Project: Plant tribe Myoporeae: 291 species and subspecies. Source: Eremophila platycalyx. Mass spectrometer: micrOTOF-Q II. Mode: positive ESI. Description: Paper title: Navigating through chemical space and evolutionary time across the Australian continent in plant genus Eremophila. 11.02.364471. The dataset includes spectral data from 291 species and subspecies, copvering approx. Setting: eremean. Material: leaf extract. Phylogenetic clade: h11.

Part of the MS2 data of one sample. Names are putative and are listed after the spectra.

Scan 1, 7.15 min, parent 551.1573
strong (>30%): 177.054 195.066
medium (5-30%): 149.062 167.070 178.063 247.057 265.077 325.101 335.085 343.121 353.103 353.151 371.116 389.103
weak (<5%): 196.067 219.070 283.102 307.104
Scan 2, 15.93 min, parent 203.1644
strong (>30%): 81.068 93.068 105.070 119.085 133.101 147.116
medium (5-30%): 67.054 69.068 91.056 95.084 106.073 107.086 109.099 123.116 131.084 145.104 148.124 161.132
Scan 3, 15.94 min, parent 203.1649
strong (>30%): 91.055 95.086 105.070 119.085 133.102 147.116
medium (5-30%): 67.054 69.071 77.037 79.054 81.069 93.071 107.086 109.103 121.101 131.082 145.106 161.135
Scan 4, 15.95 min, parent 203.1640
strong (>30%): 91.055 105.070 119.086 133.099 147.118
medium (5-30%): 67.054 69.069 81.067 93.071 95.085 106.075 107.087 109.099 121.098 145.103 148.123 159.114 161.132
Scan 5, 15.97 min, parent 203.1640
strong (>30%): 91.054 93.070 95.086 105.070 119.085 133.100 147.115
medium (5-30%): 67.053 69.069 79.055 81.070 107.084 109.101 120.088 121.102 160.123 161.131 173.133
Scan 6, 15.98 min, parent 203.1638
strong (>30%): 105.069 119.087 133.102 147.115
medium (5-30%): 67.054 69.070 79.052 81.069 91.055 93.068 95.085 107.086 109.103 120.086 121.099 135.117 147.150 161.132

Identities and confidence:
1 (551.1573): Composition C22H31O16+; not identified further. Another ion of the same compound would help confirm this. Estimated probability 0.94.
Assigned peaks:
  167.070 C9H11O3+
  177.054 C10H9O3+
  195.066 C10H11O4+
  307.104 C12H19O9+
  335.085 C9H19O13+
  389.103 C16H21O11+ loss of C6H10O5
2 (203.1644): Composition C11H23O3+; not identified further.
Assigned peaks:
  67.054 C5H7+ loss of C6H16O3
  69.068 C5H9+ loss of C6H14O3
  93.068 C7H9+ loss of C4H14O3
  95.084 C7H11+ loss of C4H12O3
  105.070 C8H9+ loss of C3H14O3
  107.086 C8H11+ loss of C3H12O3
  119.085 C9H11+ loss of C2H12O3
  123.116 C9H15+ loss of C2H8O3
  133.101 C10H13+ loss of CH10O3
3 (203.1649): Composition C11H23O3+; not identified further.
Assigned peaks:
  67.054 C5H7+ loss of C6H16O3
  69.071 C5H9+ loss of C6H14O3
  79.054 C6H7+ loss of C5H16O3
  81.069 C6H9+ loss of C5H14O3
  91.055 C7H7+ loss of C4H16O3
  93.071 C7H9+ loss of C4H14O3
  95.086 C7H11+ loss of C4H12O3
  105.070 C8H9+ loss of C3H14O3
  107.086 C8H11+ loss of C3H12O3
  119.085 C9H11+ loss of C2H12O3
  121.101 C9H13+ loss of C2H10O3
  133.102 C10H13+ loss of CH10O3
4 (203.1640): Composition C11H23O3+; not identified further. Estimated probability 0.97.
Assigned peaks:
  67.054 C5H7+ loss of C6H16O3
  69.069 C5H9+ loss of C6H14O3
  91.055 C7H7+ loss of C4H16O3
  93.071 C7H9+ loss of C4H14O3
  95.085 C7H11+ loss of C4H12O3
  105.070 C8H9+ loss of C3H14O3
  119.086 C9H11+ loss of C2H12O3
5 (203.1640): Composition C11H23O3+; not identified further.
Assigned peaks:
  67.053 C5H7+ loss of C6H16O3
  69.069 C5H9+ loss of C6H14O3
  79.055 C6H7+ loss of C5H16O3
  81.070 C6H9+ loss of C5H14O3
  91.054 C7H7+ loss of C4H16O3
  93.070 C7H9+ loss of C4H14O3
  95.086 C7H11+ loss of C4H12O3
  105.070 C8H9+ loss of C3H14O3
  107.084 C8H11+ loss of C3H12O3
  109.101 C8H13+ loss of C3H10O3
  119.085 C9H11+ loss of C2H12O3
  121.102 C9H13+ loss of C2H10O3
  133.100 C10H13+ loss of CH10O3
6 (203.1638): Composition C11H23O3+; not identified further. Estimated probability 0.97.
Assigned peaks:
  67.054 C5H7+ loss of C6H16O3
  69.070 C5H9+ loss of C6H14O3
  79.052 C6H7+ loss of C5H16O3
  81.069 C6H9+ loss of C5H14O3
  91.055 C7H7+ loss of C4H16O3
  93.068 C7H9+ loss of C4H14O3
  95.085 C7H11+ loss of C4H12O3
  105.069 C8H9+ loss of C3H14O3
  107.086 C8H11+ loss of C3H12O3
  109.103 C8H13+ loss of C3H10O3
  119.087 C9H11+ loss of C2H12O3
  121.099 C9H13+ loss of C2H10O3
  133.102 C10H13+ loss of CH10O3
  135.117 C10H15+ loss of CH8O3
